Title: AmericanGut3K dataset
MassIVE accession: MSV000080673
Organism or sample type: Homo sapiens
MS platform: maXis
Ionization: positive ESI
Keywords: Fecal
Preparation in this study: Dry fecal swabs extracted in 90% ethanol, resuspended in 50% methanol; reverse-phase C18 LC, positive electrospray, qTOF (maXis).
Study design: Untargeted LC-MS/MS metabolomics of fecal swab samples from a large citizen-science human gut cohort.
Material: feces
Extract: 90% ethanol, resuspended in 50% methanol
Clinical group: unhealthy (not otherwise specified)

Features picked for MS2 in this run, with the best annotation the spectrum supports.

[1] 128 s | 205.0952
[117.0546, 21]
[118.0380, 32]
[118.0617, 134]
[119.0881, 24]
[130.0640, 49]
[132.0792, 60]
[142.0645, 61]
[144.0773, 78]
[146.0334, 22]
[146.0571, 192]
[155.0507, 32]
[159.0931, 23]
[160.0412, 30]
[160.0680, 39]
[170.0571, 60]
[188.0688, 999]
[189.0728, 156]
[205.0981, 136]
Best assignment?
Peaks explained: 188.0688 C11H10NO2+, 170.0571 C11H8NO+, 146.0571 C9H8NO+, 142.0645 C10H8N+, 132.0792 C9H10N+, 130.0640 C9H8N+. Putatively Tryptophan (C11H12N2O2, [M+H]+): NC(Cc1c[nH]c2ccccc12)C(=O)O Ambiguous: O=C(O)CNCc1c[nH]c2ccccc12 fits too.

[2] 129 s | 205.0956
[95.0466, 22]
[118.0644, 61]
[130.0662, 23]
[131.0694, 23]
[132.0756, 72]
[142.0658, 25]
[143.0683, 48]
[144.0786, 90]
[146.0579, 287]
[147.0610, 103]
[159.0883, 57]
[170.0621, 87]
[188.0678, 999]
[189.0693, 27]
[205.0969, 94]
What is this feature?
Neutral losses: H3N (ammonia) to 188.0678. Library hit: Tryptophan; C11H12N2O2; [M+H]+; NC(Cc1c[nH]c2ccccc12)C(=O)O. The isomer O=C(O)CNCc1c[nH]c2ccccc12 fits about as well.

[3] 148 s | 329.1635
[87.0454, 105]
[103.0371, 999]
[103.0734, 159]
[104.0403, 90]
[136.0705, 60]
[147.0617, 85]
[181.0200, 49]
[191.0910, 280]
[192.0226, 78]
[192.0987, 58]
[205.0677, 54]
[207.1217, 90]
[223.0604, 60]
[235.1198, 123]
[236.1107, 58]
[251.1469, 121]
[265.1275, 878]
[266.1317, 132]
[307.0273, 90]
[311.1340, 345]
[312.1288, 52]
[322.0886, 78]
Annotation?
No confident match or formula.

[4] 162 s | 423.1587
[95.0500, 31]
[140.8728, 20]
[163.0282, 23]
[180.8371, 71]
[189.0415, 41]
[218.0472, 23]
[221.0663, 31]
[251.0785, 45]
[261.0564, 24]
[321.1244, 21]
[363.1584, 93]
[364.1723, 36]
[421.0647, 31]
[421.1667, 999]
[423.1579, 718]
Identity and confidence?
No confident match or formula.

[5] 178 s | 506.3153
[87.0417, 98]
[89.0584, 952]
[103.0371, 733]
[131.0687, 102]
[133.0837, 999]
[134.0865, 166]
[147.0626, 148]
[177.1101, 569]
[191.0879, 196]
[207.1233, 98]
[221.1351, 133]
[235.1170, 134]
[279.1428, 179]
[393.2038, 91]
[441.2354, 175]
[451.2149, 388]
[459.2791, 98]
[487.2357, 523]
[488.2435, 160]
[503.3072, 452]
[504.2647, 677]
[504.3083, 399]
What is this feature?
Main product ions: 133.0837 C6H13O3+, 89.0584 C4H9O2+. Likely formula C21H44O12 ([M+NH4]+, ion C21H48NO12+).

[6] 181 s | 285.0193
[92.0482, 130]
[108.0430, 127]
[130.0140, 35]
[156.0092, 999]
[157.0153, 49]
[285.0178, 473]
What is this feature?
Peaks explained: 156.0092 C6H6NO2S+, 92.0482 C6H6N+. Best structure, with high confidence: Sulfachloropyridazine, Nc1ccc(S(=O)(=O)Nc2ccc(Cl)nn2)cc1 (C10H9ClN4O2S, [M+H]+).
Chance of each structure for C10H9ClN4O2S [M+H]+: 0.91 Sulfachloropyridazine, Nc1ccc(S(=O)(=O)Nc2ccc(Cl)nn2)cc1 | 0.04 Sulfaclozine, Nc1ccc(S(=O)(=O)Nc2cncc(Cl)n2)cc1 | 0.05 none of these

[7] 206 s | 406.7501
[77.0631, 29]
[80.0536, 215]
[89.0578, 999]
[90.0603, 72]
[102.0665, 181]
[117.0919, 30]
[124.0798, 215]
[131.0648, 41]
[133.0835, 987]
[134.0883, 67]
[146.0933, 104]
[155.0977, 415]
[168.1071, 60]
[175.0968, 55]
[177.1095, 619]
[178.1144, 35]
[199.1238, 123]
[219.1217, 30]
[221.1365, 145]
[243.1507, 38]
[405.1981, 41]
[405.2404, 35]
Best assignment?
Not annotated.

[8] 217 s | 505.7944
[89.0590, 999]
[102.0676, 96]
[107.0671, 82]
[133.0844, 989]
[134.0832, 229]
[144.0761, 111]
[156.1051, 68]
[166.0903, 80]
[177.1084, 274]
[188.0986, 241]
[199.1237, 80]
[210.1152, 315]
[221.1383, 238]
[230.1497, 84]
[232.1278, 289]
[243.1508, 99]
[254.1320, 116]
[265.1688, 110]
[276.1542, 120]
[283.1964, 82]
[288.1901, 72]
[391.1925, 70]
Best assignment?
Unassigned.

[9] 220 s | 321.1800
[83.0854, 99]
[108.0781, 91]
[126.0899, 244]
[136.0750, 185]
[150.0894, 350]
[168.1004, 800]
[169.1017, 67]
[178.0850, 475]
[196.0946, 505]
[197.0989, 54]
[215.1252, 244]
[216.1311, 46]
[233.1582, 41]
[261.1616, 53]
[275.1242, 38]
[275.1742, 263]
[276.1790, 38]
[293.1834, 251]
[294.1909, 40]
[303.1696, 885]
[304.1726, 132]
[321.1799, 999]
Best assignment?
Peaks explained: 303.1696 C17H23N2O3+, 275.1742 C16H23N2O2+, 196.0946 C10H14NO3+, 178.0850 C10H12NO2+, 168.1004 C9H14NO2+, 150.0894 C9H12NO+. Likely formula C17H24N2O4 ([M+H]+, ion C17H25N2O4+).

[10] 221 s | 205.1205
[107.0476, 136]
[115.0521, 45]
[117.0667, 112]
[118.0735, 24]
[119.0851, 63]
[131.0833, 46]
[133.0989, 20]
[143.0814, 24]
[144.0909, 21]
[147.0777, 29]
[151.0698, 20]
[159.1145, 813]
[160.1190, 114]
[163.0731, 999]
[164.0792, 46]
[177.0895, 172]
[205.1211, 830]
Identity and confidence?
Fragments: 177.0895 C11H13O2+, 163.0731 C10H11O2+, 159.1145 C12H15+, 107.0476 C7H7O+. Best structure, with high confidence: 2-Hydroxyibuprofen, CC(C(=O)O)c1ccc(CC(C)(C)O)cc1 (C13H18O3, [M+H-H2O]+).
Chance of each structure for C13H18O3 [M+H-H2O]+: 0.92 2-Hydroxyibuprofen, CC(C(=O)O)c1ccc(CC(C)(C)O)cc1 | 0.03 1-Hydroxyibuprofen, CC(C(=O)O)c1ccc(C(O)C(C)C)cc1 | 0.05 none of these

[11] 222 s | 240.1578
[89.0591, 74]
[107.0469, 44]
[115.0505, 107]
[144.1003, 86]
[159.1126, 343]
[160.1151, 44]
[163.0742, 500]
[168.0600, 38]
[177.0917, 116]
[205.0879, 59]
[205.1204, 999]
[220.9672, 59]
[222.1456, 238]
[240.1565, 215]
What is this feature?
Fragments: 222.1456 C13H20NO2+, 205.1204 C13H17O2+, 163.0742 C10H11O2+. Ion formula C13H22NO3+; adduct and structure open.

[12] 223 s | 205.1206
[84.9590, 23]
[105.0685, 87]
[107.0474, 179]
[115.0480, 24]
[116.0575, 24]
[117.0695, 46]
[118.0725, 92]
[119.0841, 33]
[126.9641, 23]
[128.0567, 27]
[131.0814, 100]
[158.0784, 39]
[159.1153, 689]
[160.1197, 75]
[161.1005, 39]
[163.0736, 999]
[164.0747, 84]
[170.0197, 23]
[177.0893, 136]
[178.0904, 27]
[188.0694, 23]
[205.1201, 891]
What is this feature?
Main product ions: 177.0893 C11H13O2+, 163.0736 C10H11O2+, 159.1153 C12H15+, 107.0474 C7H7O+. Best structure, with high confidence: 2-Hydroxyibuprofen, CC(C(=O)O)c1ccc(CC(C)(C)O)cc1 (C13H18O3, [M+H-H2O]+).
Chance of each structure for C13H18O3 [M+H-H2O]+: 0.90 2-Hydroxyibuprofen, CC(C(=O)O)c1ccc(CC(C)(C)O)cc1 | 0.03 1-Hydroxyibuprofen, CC(C(=O)O)c1ccc(C(O)C(C)C)cc1 | 0.07 none of these

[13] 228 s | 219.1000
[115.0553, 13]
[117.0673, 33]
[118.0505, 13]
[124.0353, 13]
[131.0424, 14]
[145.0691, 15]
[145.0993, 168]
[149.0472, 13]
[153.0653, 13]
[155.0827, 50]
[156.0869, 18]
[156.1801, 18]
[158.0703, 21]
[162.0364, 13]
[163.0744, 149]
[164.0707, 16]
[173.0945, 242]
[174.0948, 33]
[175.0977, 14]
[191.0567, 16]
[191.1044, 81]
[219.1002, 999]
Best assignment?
Main product ions: 173.0945 C12H13O+, 145.0993 C11H13+. Ion formula C13H15O3+; adduct and structure open.

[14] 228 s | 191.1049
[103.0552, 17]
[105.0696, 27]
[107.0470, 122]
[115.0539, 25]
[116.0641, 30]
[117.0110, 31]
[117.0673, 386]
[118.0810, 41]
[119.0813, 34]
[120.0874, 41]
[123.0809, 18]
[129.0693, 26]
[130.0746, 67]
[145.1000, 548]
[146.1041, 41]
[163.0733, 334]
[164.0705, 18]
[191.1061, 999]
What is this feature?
Fragments: 163.0733 C10H11O2+, 145.1000 C11H13+, 117.0673 C9H9+, 107.0470 C7H7O+. Ion formula C12H15O2+; adduct and structure open. Possibly formed in the source.

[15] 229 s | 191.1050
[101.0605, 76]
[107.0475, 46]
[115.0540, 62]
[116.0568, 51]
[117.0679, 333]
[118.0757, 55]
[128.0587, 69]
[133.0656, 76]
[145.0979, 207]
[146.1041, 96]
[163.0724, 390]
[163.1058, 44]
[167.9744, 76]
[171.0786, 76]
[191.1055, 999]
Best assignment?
Assigned ions: 163.0724 C10H11O2+, 117.0679 C9H9+. Ion formula C12H15O2+; adduct and structure open. Possibly formed in the source.

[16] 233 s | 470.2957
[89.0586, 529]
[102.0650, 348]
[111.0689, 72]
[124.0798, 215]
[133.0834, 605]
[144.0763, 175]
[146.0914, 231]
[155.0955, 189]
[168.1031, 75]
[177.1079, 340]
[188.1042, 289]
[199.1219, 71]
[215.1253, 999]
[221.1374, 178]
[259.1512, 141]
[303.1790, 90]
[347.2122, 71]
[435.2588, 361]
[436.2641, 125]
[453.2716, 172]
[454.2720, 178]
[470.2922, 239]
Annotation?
Fragments: 215.1253 C11H19O4+, 133.0834 C6H13O3+. Ion formula C21H44NO10+; adduct and structure open.

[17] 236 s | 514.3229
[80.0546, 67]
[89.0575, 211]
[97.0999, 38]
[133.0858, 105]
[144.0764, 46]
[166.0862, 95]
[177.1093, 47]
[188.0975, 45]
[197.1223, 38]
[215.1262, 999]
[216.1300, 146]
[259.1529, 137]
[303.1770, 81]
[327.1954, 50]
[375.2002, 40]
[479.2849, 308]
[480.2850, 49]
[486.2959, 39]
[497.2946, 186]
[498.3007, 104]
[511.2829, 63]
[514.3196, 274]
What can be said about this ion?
Fragment formulas: 497.2946 C23H45O11+, 479.2849 C23H43O10+, 215.1262 C11H19O4+, 89.0575 C4H9O2+. Likely formula C23H44O11 ([M+NH4]+, ion C23H48NO11+).
Chance of each structure for C23H44O11 [M+NH4]+: 0.20 O=C(O)CCCCCCCC(=O)OCCOCCOCCOCCOCCOCCOCCO (in silico) | 0.80 none of these

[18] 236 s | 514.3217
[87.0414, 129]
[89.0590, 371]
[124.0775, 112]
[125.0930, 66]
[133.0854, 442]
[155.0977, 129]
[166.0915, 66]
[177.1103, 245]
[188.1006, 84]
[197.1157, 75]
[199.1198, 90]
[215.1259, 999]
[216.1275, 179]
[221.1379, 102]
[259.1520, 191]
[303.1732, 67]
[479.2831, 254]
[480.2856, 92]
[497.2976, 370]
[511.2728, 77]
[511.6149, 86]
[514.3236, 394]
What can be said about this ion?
Fragment formulas: 479.2831 C23H43O10+, 215.1259 C11H19O4+, 133.0854 C6H13O3+, 89.0590 C4H9O2+. Likely formula C23H44O11 ([M+NH4]+, ion C23H48NO11+).
Chance of each structure for C23H44O11 [M+NH4]+: 0.20 O=C(O)CCCCCCCC(=O)OCCOCCOCCOCCOCCOCCOCCO (in silico) | 0.80 none of these

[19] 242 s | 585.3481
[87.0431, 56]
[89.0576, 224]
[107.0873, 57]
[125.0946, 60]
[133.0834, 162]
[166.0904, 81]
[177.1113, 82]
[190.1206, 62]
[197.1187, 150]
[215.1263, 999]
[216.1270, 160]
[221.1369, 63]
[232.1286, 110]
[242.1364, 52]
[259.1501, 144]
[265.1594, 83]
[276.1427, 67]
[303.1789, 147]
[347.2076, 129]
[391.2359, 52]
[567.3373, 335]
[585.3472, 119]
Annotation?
Main product ions: 567.3373 C27H51O12+, 215.1263 C11H19O4+. Likely formula C27H52O13 ([M+H]+, ion C27H53O13+).
Chance of each structure for C27H52O13 [M+H]+: 0.17 O=C(O)CCCCCCCC(=O)OCCOCCOCCOCCOCCOCCOCCOCCOCCO (in silico) | 0.04 O=C(CCCCCCCC(=O)OCCOCCOCCOCCOCCO)OCCOCCOCCOCCO (in silico) | 0.79 none of these

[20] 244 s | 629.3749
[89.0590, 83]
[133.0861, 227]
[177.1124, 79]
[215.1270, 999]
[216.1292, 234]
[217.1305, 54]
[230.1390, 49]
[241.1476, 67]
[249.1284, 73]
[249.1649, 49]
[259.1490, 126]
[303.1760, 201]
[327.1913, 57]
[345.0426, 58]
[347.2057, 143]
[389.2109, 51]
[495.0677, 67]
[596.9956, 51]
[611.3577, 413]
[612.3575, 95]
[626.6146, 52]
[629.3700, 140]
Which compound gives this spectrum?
Likely formula C29H56O14 ([M+H]+, ion C29H57O14+).
Chance of each structure for C29H56O14 [M+H]+: 0.20 O=C(O)CCCCCCCC(=O)OCCOCCOCCOCCOCCOCCOCCOCCOCCOCCO (in silico) | 0.80 none of these
